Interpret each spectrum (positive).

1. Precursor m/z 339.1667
323.1424 (254), 322.1398 (999, C15H20N3O5+), 296.1604 (218, C14H22N3O4+), 296.1288 (91), 279.1529 (81), 278.1486 (134, C14H20N3O3+), 189.0812 (103), 188.0823 (757, C10H10N3O+), 163.1088 (65), 162.1056 (248)
What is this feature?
Ion formula C15H23N4O5+; adduct and structure open. It comes off at 2.5 min.
Ranked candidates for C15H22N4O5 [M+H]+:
- Cc1cc2nc(NC(N)=O)n(CC(O)C(O)C(O)CO)c2cc1C (in silico): 0.14
- other: 0.86

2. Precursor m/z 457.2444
311.1720 (78), 310.1721 (424, C15H24N3O4+), 245.1301 (240), 218.1423 (93), 217.1343 (632, C13H17N2O+), 214.1297 (107), 213.1262 (999, C15H17O+), 195.1158 (97, C15H15+), 120.0823 (389, C8H10N+), 116.0731 (130)
What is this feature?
C24H33N4O5+; most likely C24H32N4O5 as [M+H]+. No structure assigned. It comes off at 2.6 min.
Ranked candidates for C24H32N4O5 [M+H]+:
- NC(Cc1ccccc1)C(=O)N1CCCC1C(=O)N1CCCC1C(=O)N1CCCC1C(=O)O (in silico): 0.22
- other: 0.78

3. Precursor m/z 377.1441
377.1453 (240, precursor), 359.1397 (50), 244.0915 (126), 243.0884 (999), 218.0934 (27), 216.0770 (218, C11H10N3O2+), 214.0992 (31), 200.0817 (63, C11H10N3O+), 175.0914 (28), 172.0890 (200)
Best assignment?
C17H20N4O6, seen as [M+H]+; assigned to Riboflavin, Cc1cc2nc3c(=O)[nH]c(=O)nc-3n(CC(O)C(O)C(O)CO)c2cc1C. It comes off at 2.7 min.
Ranked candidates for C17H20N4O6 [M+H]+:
- Riboflavin, Cc1cc2nc3c(=O)[nH]c(=O)nc-3n(CC(O)C(O)C(O)CO)c2cc1C: 0.92
- other: 0.08

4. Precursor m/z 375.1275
357.0995 (59), 285.1019 (90), 244.0935 (74), 243.0892 (999, C12H11N4O2+), 243.0430 (73), 216.0766 (191, C11H10N3O2+), 212.1309 (52), 200.0872 (54), 172.0867 (126, C10H10N3+), 171.0921 (56, C11H11N2+)
Best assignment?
C17H19N4O6+; most likely C17H18N4O6 as [M+H]+. No structure assigned. It comes off at 2.9 min.
Ranked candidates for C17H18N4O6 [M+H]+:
- Cc1cc2nc3c(=O)[nH]c(=O)nc-3n(CC(O)C(O)C(=O)CO)c2cc1C: 0.26
- Cc1cc2nc3c(=O)[nH]c(=O)nc-3n(CC3OC(O)C(O)C3O)c2cc1C: 0.06
- other: 0.68

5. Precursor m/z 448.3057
412.2829 (999, C26H38NO3+), 338.2561 (403), 337.2543 (782, C24H33O+), 319.2414 (342, C24H31+), 227.1837 (351), 213.1651 (721, C16H21+), 199.1500 (753, C15H19+), 185.1337 (312, C14H17+), 159.1204 (353), 158.0823 (391, C7H12NO3+)
Annotation?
Ion formula C26H42NO5+; adduct and structure open. It comes off at 4.0 min.

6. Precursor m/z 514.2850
478.2624 (375, C26H40NO5S+), 460.2544 (374, C26H38NO4S+), 355.2578 (289), 353.2429 (999, C24H33O2+), 335.2350 (614, C24H31O+), 255.1729 (337, C18H23O+), 250.0749 (271, C9H16NO5S+), 213.1647 (333), 208.0635 (330, C7H14NO4S+), 126.0222 (571, C2H8NO3S+)
What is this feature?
Ion formula C26H44NO7S+; adduct and structure open. It comes off at 4.2 min.

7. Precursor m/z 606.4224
606.4231 (999, precursor), 589.3985 (16, C32H53N4O6+), 588.4158 (30, C32H54N5O5+), 553.3785 (15, C32H49N4O4+), 339.2724 (15, C18H35N4O2+), 321.2565 (16), 215.1142 (31, C8H15N4O3+), 175.1187 (147, C6H15N4O2+), 158.0938 (67), 116.0690 (19)
Identity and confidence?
C32H56N5O6+; most likely C32H55N5O6 as [M+H]+. No structure assigned. Likely class: Steroids and steroid derivatives. It comes off at 4.4 min.
Ranked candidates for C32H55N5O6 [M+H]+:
- CC(CCC(=O)NCC(=O)NC(CCCNC(=N)N)C(=O)O)C1CCC2C3CCC4CC(O)CCC4(C)C3CC(O)C12C (in silico): 0.07
- CC(CCC(=O)NCC(=O)NC(CCCNC(=N)N)C(=O)O)C1CCC2C3C(O)CC4CC(O)CCC4(C)C3CCC12C (in silico): 0.06
- CC(CCC(=O)NCC(=O)NC(CCCNC(=N)N)C(=O)O)C1CCC2C3CC(O)C4CC(O)CCC4(C)C3CCC12C (in silico): 0.05
- other: 0.82

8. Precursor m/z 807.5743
472.2987 (62), 442.2948 (58), 437.1588 (50), 433.2926 (218), 417.2794 (54), 416.2842 (195), 415.2816 (999), 411.3404 (53, C23H48NaO4+), 359.2213 (49), 184.0067 (46)
Best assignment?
Ion formula C48H80NaO8+; adduct and structure open. Likely class: Steroids and steroid derivatives. It comes off at 5.6 min.

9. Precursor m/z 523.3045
521.3867 (85), 444.3502 (119), 443.3445 (385, C27H48NaO3+), 426.3389 (230), 426.3046 (91), 425.3388 (999, C27H46NaO2+), 408.3286 (220), 407.3255 (737), 367.3233 (125, C23H43O3+), 255.2050 (196)
Best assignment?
C27H48NaO6S+; most likely C27H48O6S as [M+Na]+. No structure assigned. It comes off at 6.1 min.
Ranked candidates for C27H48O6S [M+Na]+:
- CC(C)CCCC(C)C1CCC2C3C(O)CC4CC(OS(=O)(=O)O)CCC4(C)C3CC(O)C12C (in silico): 0.11
- CC(C)CCCC(C)C1CCC2C3CC(O)C4(O)CC(OS(=O)(=O)O)CCC4(C)C3CCC12C: 0.05
- other: 0.84

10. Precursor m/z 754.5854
556.5135 (202, C37H66NO2+), 538.4979 (208), 510.5061 (131, C36H64N+), 394.3224 (143), 376.3196 (187, C24H42NO2+), 294.2757 (165, C19H36NO+), 280.2619 (464, C18H34NO+), 277.2742 (207), 276.2658 (999, C19H34N+), 259.2413 (188, C19H31+)
Best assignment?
C43H80NO9+; most likely C43H79NO9 as [M+H]+. No structure assigned. It comes off at 8.7 min.

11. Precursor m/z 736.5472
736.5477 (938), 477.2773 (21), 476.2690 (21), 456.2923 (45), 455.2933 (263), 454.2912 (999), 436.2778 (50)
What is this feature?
C44H75NNaO6+; most likely C44H75NO6 as [M+Na]+. No structure assigned. Likely class: Steroids and steroid derivatives. It comes off at 9.0 min.
Ranked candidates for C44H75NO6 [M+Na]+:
- CCCCCCCCC=CCCCCCCCC(=O)OC1CCC2(C)C(CCC3C2CC(O)C2(C)C(C(C)CCC(=O)NCC(=O)O)CCC32)C1 (in silico): 0.08
- CCCCCCCCC=CCCCCCCCC(=O)OC1CC2C(CCC3CC(O)CCC32C)C2CCC(C(C)CCC(=O)NCC(=O)O)C12C (in silico): 0.05
- CCCCCCCCC=CCCCCCCCC(=O)OC1CC2CC(O)CCC2(C)C2CCC3(C)C(C(C)CCC(=O)NCC(=O)O)CCC3C12 (in silico): 0.03
- other: 0.84

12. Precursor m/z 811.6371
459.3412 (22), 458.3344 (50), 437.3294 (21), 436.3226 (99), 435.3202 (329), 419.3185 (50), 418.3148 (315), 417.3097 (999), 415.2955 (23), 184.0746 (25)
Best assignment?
Ion formula C56H84NaO2+; adduct and structure open. This ion alone may not settle the call. It comes off at 9.1 min.

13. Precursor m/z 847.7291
477.3820 (26), 476.3854 (92), 455.3737 (27), 454.3734 (194), 453.3688 (632), 437.3603 (64), 436.3619 (319), 436.2749 (26), 435.3560 (999, C29H48NaO+), 226.9503 (22)
What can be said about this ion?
Ion formula C58H96NaO2+; adduct and structure open. It comes off at 9.7 min.

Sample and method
Source given for the study: animalia
Acquired on: maXis
Preparation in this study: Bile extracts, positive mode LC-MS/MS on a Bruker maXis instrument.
Method: positive mode LC-MS/MS, maXis
Material: bile
Title: Bile Extracts from over 1600 animals Positive mode
